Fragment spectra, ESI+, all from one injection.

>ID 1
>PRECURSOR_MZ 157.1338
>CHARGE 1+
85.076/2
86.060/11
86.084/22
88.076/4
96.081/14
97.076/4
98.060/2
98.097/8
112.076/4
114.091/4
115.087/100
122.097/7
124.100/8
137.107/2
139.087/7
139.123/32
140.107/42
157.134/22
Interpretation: C8H17N2O+; most likely C8H16N2O as [M+H]+. No structure assigned. Estimated probability 0.77. Observed at 60 s.
Peak formulas, by exact mass: 86.060 = C4H8NO+ (C4H9N lost); 88.076 = C4H10NO+ (C4H7N lost); 96.081 = C6H10N+ (C2H7NO lost); 98.097 = C6H12N+ (C2H5NO lost); 114.091 = C6H12NO+ (C2H5N lost); 115.087 = C5H11N2O+ (C3H6 lost); 122.097 = C8H12N+ (H2O + NH3 lost); 139.123 = C8H15N2+ (H2O lost); 140.107 = C8H14NO+ (NH3 lost); 157.134 = C8H17N2O+ (precursor)

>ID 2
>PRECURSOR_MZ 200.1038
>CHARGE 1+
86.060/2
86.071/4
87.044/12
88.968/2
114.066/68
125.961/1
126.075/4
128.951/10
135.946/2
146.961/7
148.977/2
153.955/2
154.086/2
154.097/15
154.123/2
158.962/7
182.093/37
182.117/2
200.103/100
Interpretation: C8H14N3O3+; most likely C8H13N3O3 as [M+H]+. No structure assigned. Class: Carboxylic acids and derivatives. Estimated probability 0.93. Observed at 60 s.
Peak formulas, by exact mass: 86.071 = C3H8N3+; 87.044 = C4H7O2+; 114.066 = C4H8N3O+ (C4H6O2 lost); 154.097 = C7H12N3O+ (CH2O2 lost); 182.093 = C8H12N3O2+ (H2O lost); 200.103 = C8H14N3O3+ (precursor)
Candidates for C8H13N3O3 [M+H]+, with the chance of each: 0.41 4-(2-imino-3-methyl-5-oxoimidazolidin-1-yl)butanoic acid, CN1CC(=O)N(CCCC(=O)O)C1=N; 0.05 CN1CC(=O)NC1=NCCCC(=O)O (in silico); 0.54 not listed

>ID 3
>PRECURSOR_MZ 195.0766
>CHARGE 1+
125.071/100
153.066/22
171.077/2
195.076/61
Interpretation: The ion is C9H11N2O3+. Estimated probability 0.98. Observed at 62 s.
Peak formulas, by exact mass: 125.071 = C6H9N2O+ (C3H2O2 lost); 153.066 = C7H9N2O2+ (C2H2O lost); 195.076 = C9H11N2O3+ (precursor)

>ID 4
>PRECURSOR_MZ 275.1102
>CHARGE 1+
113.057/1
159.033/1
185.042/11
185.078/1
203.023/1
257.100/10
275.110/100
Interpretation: C10H20NaO7+; most likely C10H20O7 as [M+Na]+. No structure assigned. Estimated probability 0.99. Observed at 64 s.
Peak formulas, by exact mass: 113.057 = C4H10NaO2+; 185.042 = C6H10NaO5+ (C4H10O2 lost); 185.078 = C7H14NaO4+ (C3H6O3 lost); 257.100 = C10H18NaO6+ (H2O lost); 275.110 = C10H20NaO7+ (precursor)

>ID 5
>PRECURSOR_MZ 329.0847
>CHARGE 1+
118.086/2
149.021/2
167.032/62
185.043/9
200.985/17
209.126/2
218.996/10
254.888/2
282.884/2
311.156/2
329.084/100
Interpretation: C12H18NaO9+; most likely C12H18O9 as [M+Na]+. No structure assigned. Estimated probability 0.94. Observed at 64 s.
Peak formulas, by exact mass: 167.032 = C6H8NaO4+; 185.043 = C6H10NaO5+; 329.084 = C12H18NaO9+ (precursor)
Candidates for C12H18O9 [M+Na]+, with the chance of each: 0.11 Penicitriketo, CC(=O)C1(O)C=C(OC2OC(CO)C(O)C(O)C2O)CO1; 0.06 CC1OC(CO)=C(OC2OC(CO)C(O)C(O)C2O)C1=O; 0.05 CC1=C(OC2OC(CO)C(O)C(O)C2O)C(=O)C(O)CO1 (in silico); 0.78 not listed

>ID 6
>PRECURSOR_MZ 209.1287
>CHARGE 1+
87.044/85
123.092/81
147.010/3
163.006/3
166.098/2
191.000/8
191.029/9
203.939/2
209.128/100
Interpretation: The ion is C11H17N2O2+. Estimated probability 0.99. Observed at 64 s.
Peak formulas, by exact mass: 87.044 = C4H7O2+; 123.092 = C7H11N2+ (C4H6O2 lost); 209.128 = C11H17N2O2+ (precursor)
Candidates for C11H17N2O2 [M]+, with the chance of each: 0.13 CC(=O)OCC[n+]1ccc(N(C)C)cc1 (in silico); 0.03 CN(C)c1cc[n+](CCCC(=O)O)cc1 (in silico); 0.84 not listed

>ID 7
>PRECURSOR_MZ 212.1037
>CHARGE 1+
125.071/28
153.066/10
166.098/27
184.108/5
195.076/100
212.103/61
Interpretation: C9H14N3O3+; most likely C9H13N3O3 as [M+H]+. No structure assigned. Class: Carboxylic acids and derivatives. Estimated probability 0.72. Observed at 64 s.
Peak formulas, by exact mass: 125.071 = C6H9N2O+ (C3H5NO2 lost); 153.066 = C7H9N2O2+ (C2H5NO lost); 166.098 = C8H12N3O+ (CH2O2 lost); 184.108 = C8H14N3O2+ (CO lost); 195.076 = C9H11N2O3+ (NH3 lost); 212.103 = C9H14N3O3+ (precursor)

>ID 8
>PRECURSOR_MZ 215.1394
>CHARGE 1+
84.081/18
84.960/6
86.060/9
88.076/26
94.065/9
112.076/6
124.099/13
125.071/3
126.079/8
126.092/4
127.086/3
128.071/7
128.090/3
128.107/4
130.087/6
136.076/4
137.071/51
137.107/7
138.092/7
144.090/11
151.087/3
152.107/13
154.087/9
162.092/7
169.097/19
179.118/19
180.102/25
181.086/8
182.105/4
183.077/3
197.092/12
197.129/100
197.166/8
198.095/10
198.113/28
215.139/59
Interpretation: C10H19N2O3+; most likely C10H18N2O3 as [M+H]+. No structure assigned. Estimated probability 0.76. Observed at 65 s.
Peak formulas, by exact mass: 84.081 = C5H10N+; 86.060 = C4H8NO+; 88.076 = C4H10NO+; 94.065 = C6H8N+; 112.076 = C6H10NO+; 128.071 = C6H10NO2+ (C4H9NO lost); 130.087 = C6H12NO2+ (C4H7NO lost); 137.071 = C7H9N2O+ (C3H10O2 lost); 137.107 = C8H13N2+ (C2H6O3 lost); 138.092 = C8H12NO+ (C2H7NO2 lost); 152.107 = C9H14NO+ (CH5NO2 lost); 154.087 = C8H12NO2+ (C2H7NO lost); 162.092 = C10H12NO+ (2 H2O + NH3 lost); 169.097 = C8H13N2O2+ (C2H6O lost); 179.118 = C10H15N2O+ (2 H2O lost); 180.102 = C10H14NO2+ (H2O + NH3 lost); 197.129 = C10H17N2O2+ (H2O lost); 198.113 = C10H16NO3+ (NH3 lost); 215.139 = C10H19N2O3+ (precursor)
Candidates for C10H18N2O3 [M+H]+, with the chance of each: 0.08 Dethiobiotin, CC1NC(=O)NC1CCCCCC(=O)O; 0.05 6-amino-2-(cyclopropanecarbonylamino)hexanoic acid, NCCCCC(NC(=O)C1CC1)C(=O)O; 0.87 not listed

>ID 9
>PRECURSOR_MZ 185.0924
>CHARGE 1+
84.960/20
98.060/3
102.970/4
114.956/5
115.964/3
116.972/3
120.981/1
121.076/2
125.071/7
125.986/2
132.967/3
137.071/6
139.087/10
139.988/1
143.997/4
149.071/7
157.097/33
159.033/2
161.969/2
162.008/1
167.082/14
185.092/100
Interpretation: The ion is C8H13N2O3+. Estimated probability 0.98. Observed at 66 s.
Peak formulas, by exact mass: 98.060 = C5H8NO+ (C3H5NO2 lost); 121.076 = C7H9N2+ (CH2O2 + H2O lost); 125.071 = C6H9N2O+ (C2H4O2 lost); 137.071 = C7H9N2O+ (CH4O2 lost); 139.087 = C7H11N2O+ (CH2O2 lost); 149.071 = C8H9N2O+ (2 H2O lost); 157.097 = C7H13N2O2+ (CO lost); 167.082 = C8H11N2O2+ (H2O lost); 185.092 = C8H13N2O3+ (precursor)

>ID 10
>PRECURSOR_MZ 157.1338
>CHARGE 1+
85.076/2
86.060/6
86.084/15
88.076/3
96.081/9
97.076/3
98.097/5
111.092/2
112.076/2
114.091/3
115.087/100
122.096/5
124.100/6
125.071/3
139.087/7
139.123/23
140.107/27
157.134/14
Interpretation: C8H17N2O+; most likely C8H16N2O as [M+H]+. No structure assigned. Estimated probability 0.76. Observed at 66 s.
Peak formulas, by exact mass: 86.060 = C4H8NO+ (C4H9N lost); 96.081 = C6H10N+ (C2H7NO lost); 98.097 = C6H12N+ (C2H5NO lost); 115.087 = C5H11N2O+ (C3H6 lost); 122.096 = C8H12N+ (H2O + NH3 lost); 139.123 = C8H15N2+ (H2O lost); 140.107 = C8H14NO+ (NH3 lost); 157.134 = C8H17N2O+ (precursor)

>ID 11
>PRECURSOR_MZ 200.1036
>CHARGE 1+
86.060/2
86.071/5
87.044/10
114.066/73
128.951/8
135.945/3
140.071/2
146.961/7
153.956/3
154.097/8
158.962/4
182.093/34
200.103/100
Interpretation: C8H14N3O3+; most likely C8H13N3O3 as [M+H]+. No structure assigned. Class: Carboxylic acids and derivatives. Estimated probability 0.93. Observed at 66 s.
Peak formulas, by exact mass: 86.071 = C3H8N3+; 87.044 = C4H7O2+; 114.066 = C4H8N3O+ (C4H6O2 lost); 154.097 = C7H12N3O+ (CH2O2 lost); 182.093 = C8H12N3O2+ (H2O lost); 200.103 = C8H14N3O3+ (precursor)
Candidates for C8H13N3O3 [M+H]+, with the chance of each: 0.41 4-(2-imino-3-methyl-5-oxoimidazolidin-1-yl)butanoic acid, CN1CC(=O)N(CCCC(=O)O)C1=N; 0.05 CN1CC(=O)NC1=NCCCC(=O)O (in silico); 0.54 not listed

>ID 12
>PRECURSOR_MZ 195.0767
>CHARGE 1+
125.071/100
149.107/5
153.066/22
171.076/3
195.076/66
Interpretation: The ion is C9H11N2O3+. Estimated probability 0.98. Observed at 68 s.
Peak formulas, by exact mass: 125.071 = C6H9N2O+ (C3H2O2 lost); 153.066 = C7H9N2O2+ (C2H2O lost); 195.076 = C9H11N2O3+ (precursor)

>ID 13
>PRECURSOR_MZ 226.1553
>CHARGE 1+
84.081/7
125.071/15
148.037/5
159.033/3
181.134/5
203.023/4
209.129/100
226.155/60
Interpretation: C11H20N3O2+; most likely C11H19N3O2 as [M+H]+. No structure assigned. Class: Carboxylic acids and derivatives. Estimated probability 0.96. Observed at 69 s.
Peak formulas, by exact mass: 84.081 = C5H10N+; 125.071 = C6H9N2O+; 181.134 = C10H17N2O+ (CH3NO lost); 209.129 = C11H17N2O2+ (NH3 lost); 226.155 = C11H20N3O2+ (precursor)
Candidates for C11H19N3O2 [M+H]+, with the chance of each: 0.40 NCCCCC1NC(=O)C2CCCN2C1=O; 0.60 not listed

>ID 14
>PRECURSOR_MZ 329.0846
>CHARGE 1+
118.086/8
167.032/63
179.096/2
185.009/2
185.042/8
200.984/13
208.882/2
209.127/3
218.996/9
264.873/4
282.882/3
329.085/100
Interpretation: C12H18NaO9+; most likely C12H18O9 as [M+Na]+. No structure assigned. Estimated probability 0.94. Observed at 69 s.
Peak formulas, by exact mass: 167.032 = C6H8NaO4+; 185.042 = C6H10NaO5+; 329.085 = C12H18NaO9+ (precursor)
Candidates for C12H18O9 [M+Na]+, with the chance of each: 0.11 Penicitriketo, CC(=O)C1(O)C=C(OC2OC(CO)C(O)C(O)C2O)CO1; 0.06 CC1OC(CO)=C(OC2OC(CO)C(O)C(O)C2O)C1=O; 0.05 CC1=C(OC2OC(CO)C(O)C(O)C2O)C(=O)C(O)CO1 (in silico); 0.78 not listed

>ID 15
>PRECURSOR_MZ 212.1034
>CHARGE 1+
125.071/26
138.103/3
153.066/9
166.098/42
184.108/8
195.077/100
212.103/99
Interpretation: C9H14N3O3+; most likely C9H13N3O3 as [M+H]+. No structure assigned. Class: Carboxylic acids and derivatives. Estimated probability 0.72. Observed at 70 s.
Peak formulas, by exact mass: 125.071 = C6H9N2O+ (C3H5NO2 lost); 153.066 = C7H9N2O2+ (C2H5NO lost); 166.098 = C8H12N3O+ (CH2O2 lost); 184.108 = C8H14N3O2+ (CO lost); 195.077 = C9H11N2O3+ (NH3 lost); 212.103 = C9H14N3O3+ (precursor)

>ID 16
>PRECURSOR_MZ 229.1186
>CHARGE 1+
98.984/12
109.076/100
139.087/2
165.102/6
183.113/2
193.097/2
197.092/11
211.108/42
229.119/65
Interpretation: C10H17N2O4+; most likely C10H16N2O4 as [M+H]+. No structure assigned. Estimated probability 0.84. Observed at 70 s.
Peak formulas, by exact mass: 109.076 = C6H9N2+; 165.102 = C9H13N2O+ (CH2O2 + H2O lost); 197.092 = C9H13N2O3+ (CH4O lost); 211.108 = C10H15N2O3+ (H2O lost); 229.119 = C10H17N2O4+ (precursor)

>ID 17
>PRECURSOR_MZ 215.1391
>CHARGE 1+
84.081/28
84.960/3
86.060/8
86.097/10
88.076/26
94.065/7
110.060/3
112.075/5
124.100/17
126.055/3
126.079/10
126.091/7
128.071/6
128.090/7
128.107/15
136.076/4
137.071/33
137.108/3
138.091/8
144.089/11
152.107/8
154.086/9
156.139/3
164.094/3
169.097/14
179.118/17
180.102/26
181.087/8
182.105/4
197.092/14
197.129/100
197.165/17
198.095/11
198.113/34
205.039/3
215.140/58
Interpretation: C10H19N2O3+; most likely C10H18N2O3 as [M+H]+. No structure assigned. Estimated probability 0.76. Observed at 71 s.
Peak formulas, by exact mass: 84.081 = C5H10N+; 86.060 = C4H8NO+; 86.097 = C5H12N+; 88.076 = C4H10NO+; 94.065 = C6H8N+; 112.075 = C6H10NO+; 126.091 = C7H12NO+ (C3H7NO2 lost); 128.071 = C6H10NO2+ (C4H9NO lost); 128.107 = C7H14NO+ (C3H5NO2 lost); 137.071 = C7H9N2O+ (C3H10O2 lost); 138.091 = C8H12NO+ (C2H7NO2 lost); 152.107 = C9H14NO+ (CH5NO2 lost); 154.086 = C8H12NO2+ (C2H7NO lost); 169.097 = C8H13N2O2+ (C2H6O lost); 179.118 = C10H15N2O+ (2 H2O lost); 180.102 = C10H14NO2+ (H2O + NH3 lost); 197.129 = C10H17N2O2+ (H2O lost); 198.113 = C10H16NO3+ (NH3 lost); 215.140 = C10H19N2O3+ (precursor)
Candidates for C10H18N2O3 [M+H]+, with the chance of each: 0.08 Dethiobiotin, CC1NC(=O)NC1CCCCCC(=O)O; 0.05 6-amino-2-(cyclopropanecarbonylamino)hexanoic acid, NCCCCC(NC(=O)C1CC1)C(=O)O; 0.87 not listed

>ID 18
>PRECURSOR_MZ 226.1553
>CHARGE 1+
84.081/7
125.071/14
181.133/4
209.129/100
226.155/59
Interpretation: C11H20N3O2+; most likely C11H19N3O2 as [M+H]+. No structure assigned. Class: Carboxylic acids and derivatives. Estimated probability 0.98. Observed at 74 s.
Peak formulas, by exact mass: 84.081 = C5H10N+; 125.071 = C6H9N2O+; 181.133 = C10H17N2O+ (CH3NO lost); 209.129 = C11H17N2O2+ (NH3 lost); 226.155 = C11H20N3O2+ (precursor)
Candidates for C11H19N3O2 [M+H]+, with the chance of each: 0.40 NCCCCC1NC(=O)C2CCCN2C1=O; 0.60 not listed

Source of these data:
Species: Fusarium culmorum
Instrument: Q-Exactive
Preparation in this study: Extracts from PDA agar plates; untargeted LC-MS/MS on a Q-Exactive.
Run details: treatment: monoculture; medium: PDA agar
Dataset: Fusarium - Serratia Interaction
Repository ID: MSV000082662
